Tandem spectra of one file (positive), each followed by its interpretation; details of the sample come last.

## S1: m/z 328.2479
strong (>30%): 293.2109 [C18H29O3+ (loss of H2O + NH3)] 275.2000 [C18H27O2+ (loss of 2 H2O + NH3)] 81.0704 [C6H9+] 67.0549 [C5H7+]
medium (5-30%): 147.1167 [C11H15+] 133.1009 [C10H13+] 119.0856 [C9H11+] 109.1014 [C8H13+] 109.0648 [C7H9O+] 107.0858 [C8H11+] 105.0701 [C8H9+] 95.0858 [C7H11+] 93.0702 [C7H9+] 91.0546 [C7H7+] 83.0859 [C6H11+] 79.0547 [C6H7+] 69.0705 [C5H9+] 55.0550 [C4H7+]
ID: C18H34NO4+; most likely C18H30O4 as [M+NH4]+. No structure assigned. Collision energy 27.5.

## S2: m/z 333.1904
strong (>30%): 153.1272 [C10H17O+] 135.1167 [C10H15+] 107.0858 [C8H11+] 93.0702 [C7H9+] 85.0289 [C4H5O2+] 81.0704 [C6H9+] 71.0498 [C4H7O+]
medium (5-30%): 165.1276 [C11H17O+] 119.0855 [C9H11+] 105.0703 [C8H9+] 97.0286 [C5H5O2+] 95.0859 [C7H11+] 91.0545 [C7H7+] 79.0548 [C6H7+] 69.0706 [C5H9+] 69.0341 [C4H5O+] 57.0343 [C3H5O+] 55.0550 [C4H7+]
ID: C16H29O7+; most likely C16H28O7 as [M+H]+. No structure assigned. Collision energy 27.5.

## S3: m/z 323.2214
strong (>30%): 109.0651 [C7H9O+] 105.0701 [C8H9+] 95.0858 [C7H11+] 95.0494 [C6H7O+] 93.0702 [C7H9+] 91.0545 [C7H7+] 81.0704 [C6H9+] 79.0547 [C6H7+] 67.0549 [C5H7+]
medium (5-30%): 273.1848 [C18H25O2+ (loss of CH6O2)] 135.0805 [C9H11O+] 131.0855 [C10H11+] 119.0859 [C9H11+] 117.0700 [C9H9+] 107.0859 [C8H11+] 107.0494 [C7H7O+] 92.0911 55.0550 [C4H7+]
ID: Ion formula C19H31O4+; adduct and structure open. Collision energy 27.5.

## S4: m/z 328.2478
strong (>30%): 275.1993 189.1117 [C9H17O4+] 125.0960 [C8H13O+] 107.0858 [C8H11+] 97.1015 [C7H13+] 83.0861 [C6H11+] 79.0548 [C6H7+] 55.0551 [C4H7+]
medium (5-30%): 293.2114 [C18H29O3+ (loss of H2O + NH3)] 145.1014 [C11H13+] 105.0700 [C8H9+] 95.0859 [C7H11+] 93.0702 [C7H9+] 91.0546 [C7H7+] 81.0704 [C6H9+] 69.0706 [C5H9+] 69.0340 [C4H5O+] 67.0549 [C5H7+]
ID: C18H34NO4+; most likely C18H30O4 as [M+NH4]+. No structure assigned. Collision energy 27.5.

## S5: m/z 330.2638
strong (>30%): 107.0857 [C8H11+] 95.0859 [C7H11+] 93.0703 [C7H9+] 91.0546 [C7H7+] 81.0704 [C6H9+] 79.0548 [C6H7+] 69.0706 [C5H9+] 67.0549 [C5H7+] 55.0551 [C4H7+]
medium (5-30%): 295.2263 [C18H31O3+ (loss of H2O + NH3)] 277.2154 195.1376 139.1117 [C9H15O+] 135.1167 [C10H15+] 105.0701 [C8H9+] 97.0651 [C6H9O+] 83.0860 [C6H11+] 83.0497 [C5H7O+]
ID: C18H36NO4+; most likely C18H32O4 as [M+NH4]+. No structure assigned. Collision energy 27.5.

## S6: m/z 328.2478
strong (>30%): 275.2005 [C18H27O2+ (loss of 2 H2O + NH3)] 189.1119 [C9H17O4+] 125.0960 [C8H13O+] 107.0857 [C8H11+] 105.0702 [C8H9+] 97.1015 [C7H13+] 83.0861 [C6H11+] 81.0703 [C6H9+] 79.0548 [C6H7+] 69.0706 [C5H9+] 67.0550 [C5H7+] 55.0550 [C4H7+]
medium (5-30%): 133.1009 [C10H13+] 119.0857 [C9H11+] 98.9847 95.0858 [C7H11+] 93.0702 [C7H9+] 91.0547 [C7H7+]
ID: C18H34NO4+; most likely C18H30O4 as [M+NH4]+. No structure assigned. Collision energy 27.5.

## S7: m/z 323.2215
strong (>30%): 291.1953 [C18H27O3+ (loss of CH4O)] 151.1116 [C10H15O+] 133.1011 [C10H13+] 109.1014 [C8H13+] 107.0857 [C8H11+] 105.0702 [C8H9+] 95.0858 [C7H11+] 93.0702 [C7H9+] 91.0546 [C7H7+] 83.0497 [C5H7O+] 81.0704 [C6H9+] 79.0548 [C6H7+] 67.0549 [C5H7+] 55.0551 [C4H7+]
medium (5-30%): 273.1842 [C18H25O2+ (loss of CH6O2)] 119.0856 [C9H11+] 95.0494 [C6H7O+] 69.0706 [C5H9+]
ID: Ion formula C19H31O4+; adduct and structure open. Collision energy 27.5.

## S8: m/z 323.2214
strong (>30%): 151.1116 [C10H15O+] 133.1010 [C10H13+] 109.1014 [C8H13+] 107.0857 [C8H11+] 105.0701 [C8H9+] 93.0703 [C7H9+] 91.0546 [C7H7+] 83.0496 [C5H7O+] 81.0704 [C6H9+] 79.0547 [C6H7+] 67.0549 [C5H7+] 55.0550 [C4H7+]
medium (5-30%): 291.1949 [C18H27O3+ (loss of CH4O)] 273.1826 119.0856 [C9H11+] 95.0859 [C7H11+] 69.0706 [C5H9+] 55.0186 [C3H3O+]
ID: Ion formula C19H31O4+; adduct and structure open. Collision energy 27.5.

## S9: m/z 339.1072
strong (>30%): 177.0543 [C10H9O3+] 145.0282 [C9H5O2+] 117.0336 [C8H5O+]
medium (5-30%): 321.0962 [C16H17O7+ (loss of H2O)] 149.0596 [C9H9O2+] 89.0389 [C7H5+] 85.0289 [C4H5O2+] 81.0703 [C6H9+] 81.0340 [C5H5O+] 69.0341 [C4H5O+]
weak (<5%): 135.0439 [C8H7O2+] 121.1013 109.0284 [C6H5O2+] 105.0702 95.0858 [C7H11+] 93.0701 91.0545 69.0705
ID: Ion formula C16H19O8+; adduct and structure open. Collision energy 27.5.

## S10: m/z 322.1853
strong (>30%): 143.1065 [C8H15O2+] 125.0960 [C8H13O+] 85.0652 [C5H9O+]
medium (5-30%): 107.0857 [C8H11+] 99.0807 [C6H11O+] 97.1014 [C7H13+] 85.0288 [C4H5O2+] 83.0860 [C6H11+] 83.0496 [C5H7O+] 81.0703 [C6H9+] 69.0341 [C4H5O+] 55.0550 [C4H7+]
weak (<5%): 127.0389 97.0287 87.0443 [C4H7O2+] 81.0339 79.0547 [C6H7+] 72.0812
ID: C14H28NO7+; most likely C14H24O7 as [M+NH4]+. No structure assigned. Collision energy 27.5.

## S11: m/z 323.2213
strong (>30%): 99.0807 [C6H11O+] 95.0495 [C6H7O+] 91.0546 [C7H7+] 81.0704 [C6H9+] 69.0706 [C5H9+] 67.0549 [C5H7+]
medium (5-30%): 291.1951 [C18H27O3+ (loss of CH4O)] 273.1845 [C18H25O2+ (loss of CH6O2)] 135.0802 [C9H11O+] 119.0857 [C9H11+] 109.0651 [C7H9O+] 107.0859 [C8H11+] 105.0701 [C8H9+] 95.0858 [C7H11+] 93.0702 [C7H9+] 79.0548 [C6H7+] 57.0344 [C3H5O+] 55.0551 [C4H7+]
ID: Ion formula C19H31O4+; adduct and structure open. Collision energy 27.5.

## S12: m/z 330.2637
strong (>30%): 277.2152 109.1014 [C8H13+] 95.0858 [C7H11+] 93.0702 [C7H9+] 81.0704 [C6H9+] 79.0547 [C6H7+] 69.0705 [C5H9+] 67.0549 [C5H7+] 55.0550 [C4H7+]
medium (5-30%): 295.2259 173.1172 [C9H17O3+] 119.0857 [C9H11+] 107.0860 [C8H11+] 105.0701 [C8H9+] 91.0546 [C7H7+] 83.0859 [C6H11+] 83.0496 [C5H7O+] 57.0343 [C3H5O+]
ID: C18H36NO4+; most likely C18H32O4 as [M+NH4]+. No structure assigned. Collision energy 27.5.

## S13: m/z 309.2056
strong (>30%): 291.1949 [C18H27O3+ (loss of H2O)] 135.0803 [C9H11O+] 113.0599 [C6H9O2+] 109.0651 [C7H9O+] 95.0495 [C6H7O+] 85.0653 [C5H9O+] 67.0550 [C5H7+] 57.0343 [C3H5O+]
medium (5-30%): 273.1843 [C18H25O2+ (loss of 2 H2O)] 217.1584 [C15H21O+ (loss of C3H8O3)] 131.0855 [C10H11+] 107.0857 [C8H11+] 105.0702 [C8H9+] 93.0702 [C7H9+] 91.0546 [C7H7+] 81.0704 [C6H9+] 79.0548 [C6H7+] 55.0187 [C3H3O+]
ID: Ion formula C18H29O4+; adduct and structure open. Collision energy 27.5.
Candidates for C18H28O4 [M+H]+, with the chance of each: 9-L1-PhytoP (LMFA02030005), CCC1=C(C=CC(O)CCCCCCCC(=O)O)CCC1=O: 11%; not listed: 89%

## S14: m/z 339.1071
strong (>30%): 147.0439 [C9H7O2+] 119.0492 [C8H7O+]
medium (5-30%): 91.0546 [C7H7+]
ID: Ion formula C16H19O8+; adduct and structure open. Collision energy 27.5.

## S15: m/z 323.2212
strong (>30%): 291.1949 [C18H27O3+ (loss of CH4O)] 113.0599 [C6H9O2+] 109.0649 [C7H9O+] 95.0494 [C6H7O+] 85.0653 [C5H9O+] 81.0704 [C6H9+] 79.0547 [C6H7+] 67.0549 [C5H7+] 57.0343 [C3H5O+]
medium (5-30%): 273.1840 135.0804 [C9H11O+] 111.0443 [C6H7O2+] 107.0857 [C8H11+] 105.0701 [C8H9+] 93.0702 [C7H9+] 91.0546 [C7H7+] 83.0495 [C5H7O+] 55.0550 [C4H7+]
ID: Ion formula C19H31O4+; adduct and structure open. Collision energy 27.5.

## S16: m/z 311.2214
strong (>30%): 275.2001 [C18H27O2+ (loss of 2 H2O)] 133.1010 [C10H13+] 119.0855 [C9H11+] 107.0857 [C8H11+] 105.0701 [C8H9+] 95.0858 [C7H11+] 93.0702 [C7H9+] 91.0546 [C7H7+] 81.0704 [C6H9+] 79.0547 [C6H7+] 69.0706 [C5H9+] 67.0549 [C5H7+] 55.0550 [C4H7+]
medium (5-30%): 147.1166 [C11H15+] 131.0852 [C10H11+] 121.1013 [C9H13+] 109.1014 [C8H13+] 83.0860 [C6H11+]
ID: Ion formula C18H31O4+; adduct and structure open. Collision energy 27.5.
Candidates for C18H30O4 [M+H]+, with the chance of each: Sterebin A, CC(=O)C=CC1C(C)(O)C(O)C(O)C2C(C)(C)CCCC21C: 24%; not listed: 76%

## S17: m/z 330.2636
strong (>30%): 277.2160 [C18H29O2+ (loss of 2 H2O + NH3)] 189.1120 [C9H17O4+] 125.0961 [C8H13O+] 107.0859 [C8H11+] 97.1015 [C7H13+] 83.0861 [C6H11+] 55.0551 [C4H7+]
medium (5-30%): 295.2267 [C18H31O3+ (loss of H2O + NH3)] 151.1118 [C10H15O+] 135.0804 [C9H11O+] 99.0807 [C6H11O+] 95.0860 [C7H11+] 93.0702 [C7H9+] 81.0704 [C6H9+] 79.0547 [C6H7+] 71.0862 [C5H11+] 69.0706 [C5H9+] 67.0550 [C5H7+]
ID: C18H36NO4+; most likely C18H32O4 as [M+NH4]+. No structure assigned. Collision energy 27.5.

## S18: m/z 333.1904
strong (>30%): 153.1272 [C10H17O+] 135.1165 [C10H15+] 107.0857 [C8H11+] 93.0702 [C7H9+] 85.0288 [C4H5O2+] 81.0704 [C6H9+] 71.0497 [C4H7O+]
medium (5-30%): 153.0909 [C9H13O2+] 119.0855 [C9H11+] 109.1014 [C8H13+] 95.0859 [C7H11+] 95.0496 [C6H7O+] 91.0545 [C7H7+] 79.0546 [C6H7+] 73.0654 [C4H9O+] 69.0705 [C5H9+] 69.0342 [C4H5O+] 55.0550 [C4H7+]
ID: C16H29O7+; most likely C16H28O7 as [M+H]+. No structure assigned. Collision energy 27.5.

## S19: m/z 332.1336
strong (>30%): 153.0544 [C8H9O3+] 121.0284 [C7H5O2+]
medium (5-30%): 135.0802 [C9H11O+] 85.0289 [C4H5O2+]
weak (<5%): 169.1219 105.0337 97.0288 69.0341
ID: C14H22NO8+; most likely C14H18O8 as [M+NH4]+. No structure assigned. Likely class: Organooxygen compounds. Collision energy 27.5.
Candidates for C14H18O8 [M+NH4]+, with the chance of each: COC(=O)c1ccccc1OC1OC(CO)C(O)C(O)C1O: 21%; COC(=O)c1ccc(OC2OC(CO)C(O)C(O)C2O)cc1: 9%; not listed: 70%

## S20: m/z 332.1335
strong (>30%): 105.0337 [C7H5O+]
medium (5-30%): 297.0964 [C14H17O7+ (loss of H2O + NH3)] 135.0803 [C9H11O+] 117.0700 [C9H9+] 97.0287 [C5H5O2+] 95.0494 [C6H7O+] 85.0289 [C4H5O2+]
weak (<5%): 175.0600 [C7H11O5+] 139.0388 130.0651 127.0391 111.0442 93.0701 91.0546 84.0448 69.0341 [C4H5O+] 57.0342 53.0394
ID: C14H22NO8+; most likely C14H18O8 as [M+NH4]+. No structure assigned. Collision energy 27.5.

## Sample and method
Species named by the depositors: Prunus persica
Instrument: Q Exactive
Study: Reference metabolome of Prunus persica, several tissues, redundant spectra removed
